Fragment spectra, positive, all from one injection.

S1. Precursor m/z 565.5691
strong (>30%): 282.2781 [C18H36NO+] 299.3029 [C18H39N2O+] 310.3091 [C20H40NO+]
medium (5-30%): 281.2902 283.2820 309.3217 [C20H41N2+] 311.3125 312.3154 327.3365 328.3410 565.5685
weak (<5%): 300.3075
Which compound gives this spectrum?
Likely formula C36H72N2O2 ([M+H]+, ion C36H73N2O2+). Eluted at 9.1 min.
Chance of each structure for C36H72N2O2 [M+H]+: N-[2-(hexadecanoylamino)ethyl]octadecanamide, CCCCCCCCCCCCCCCCCC(=O)NCCNC(=O)CCCCCCCCCCCCCCC (59%); something else (41%)

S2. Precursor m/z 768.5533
strong (>30%): 184.0720 [C5H15NO4P+]
medium (5-30%): 120.9638 146.9799 164.0069 185.0756 605.5522 606.5533 627.5338 631.5667 725.5168 768.5555 [C43H79NO8P+ precursor]
weak (<5%): 186.0758 306.2774 599.5115 628.5395 723.5037 726.5181 760.5845
Annotation?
The ion is C43H79NO8P+. Eluted at 9.4 min.

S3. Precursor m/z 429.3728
strong (>30%): 165.0889 [C10H13O2+]
medium (5-30%): 137.0941 [C9H13O+] 149.0934 163.1101 [C11H15O+] 166.0926 175.1101 [C12H15O+] 177.0895 [C11H13O2+] 177.1257 [C12H17O+] 191.1041 [C12H15O2+] 205.1207 [C13H17O2+] 219.1360 [C14H19O2+] 233.1521 [C15H21O2+] 429.3719 [C29H49O2+ precursor]
weak (<5%): 109.0980 135.0792 [C9H11O+] 159.1139 179.1050 [C11H15O2+] 187.1098 [C13H15O+] 201.1269 [C14H17O+] 206.1257 289.2177 303.2285
Annotation?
The ion is C29H49O2+. Eluted at 10.6 min.

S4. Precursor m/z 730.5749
strong (>30%): 184.0716 [C5H15NO4P+] 589.5557
medium (5-30%): 306.2766 [C20H36NO+] 590.5580 591.5572
weak (<5%): 169.1913 185.0766 468.3491
Best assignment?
The ion is C41H81NO7P+. Likely class: Glycerophospholipids. Eluted at 9.5 min.

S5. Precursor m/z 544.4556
strong (>30%): 271.1899 [C18H25NO+•] 299.2219 [C20H29NO+•] 355.2866 411.3480 [C28H45NO+•] 439.3761 [C27H51O4+]
medium (5-30%): 85.1000 [C6H13+] 99.0777 109.1003 [C8H13+] 137.1322 [C10H17+] 155.1404 211.2007 239.2358 [C16H31O+] 293.1683 300.2220 321.1991 327.2546 383.3114 [C23H43O4+] 412.3507 433.3335 440.3829 [C30H50NO+] 461.3521
What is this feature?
The ion is C31H62NO6+. Eluted at 11.2 min.

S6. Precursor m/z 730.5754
strong (>30%): 184.0720 [C5H15NO4P+] 589.5547 590.5582 [C35H77NO3P+]
medium (5-30%): 306.2783 [C20H36NO+] 337.2707 [C21H37O3+] 591.5601
weak (<5%): 85.1030 111.1167 185.0769 339.2968 603.5320
Annotation?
The ion is C41H81NO7P+. Eluted at 8.9 min.

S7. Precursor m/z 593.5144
strong (>30%): 313.2728 [C19H37O3+] 337.2731
medium (5-30%): 95.0839 [C7H11+] 109.0998 [C8H13+] 239.2339 [C16H31O+] 245.2234 [C18H29+] 263.2354 [C18H31O+] 314.2768 338.2771 575.5022 [C37H67O4+ (loss of H2O)] 576.5087 [C37H68O4+•]
weak (<5%): 121.0997 123.1148 [C9H15+] 137.1316 149.1282 161.1329 163.1469 257.2463 [C16H33O2+] 264.2389 315.2779 339.2803 591.4219
Which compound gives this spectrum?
Likely formula C37H68O5 ([M+H]+, ion C37H69O5+). Likely class: Glycerolipids. Eluted at 10.5 min.

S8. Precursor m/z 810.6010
strong (>30%): 184.0718 [C5H15NO4P+]
medium (5-30%): 146.9802 185.0745 625.5164 749.5096 808.5842 810.5995 [C46H85NO8P+ precursor]
weak (<5%): 603.5336 626.5192 750.5145
What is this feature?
Likely formula C46H84NO8P ([M+H]+, ion C46H85NO8P+). Likely class: Glycerophospholipids. Eluted at 9.4 min.

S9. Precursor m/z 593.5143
strong (>30%): 313.2725 [C19H37O3+] 337.2726 [C21H37O3+]
medium (5-30%): 95.0839 [C7H11+] 109.1001 [C8H13+] 123.1159 [C9H15+] 239.2376 245.2257 [C18H29+] 263.2356 [C18H31O+] 314.2765 338.2760 575.5039 576.5058
weak (<5%): 81.0690 121.1010 133.0984 135.1154 137.1313 [C10H17+] 161.1316 163.1466 257.2442 264.2379 591.4224
Annotation?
Likely formula C37H68O5 ([M+H]+, ion C37H69O5+). Eluted at 10.6 min.

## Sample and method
Source given for the study: food metagenome
Acquired on: maXis
Food source: complex
Extract: ethanol-water (19:1)
Method: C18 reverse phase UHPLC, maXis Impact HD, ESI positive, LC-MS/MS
Material: Pandoro
Dataset: GFOP - Food - Italy - Italy plate1
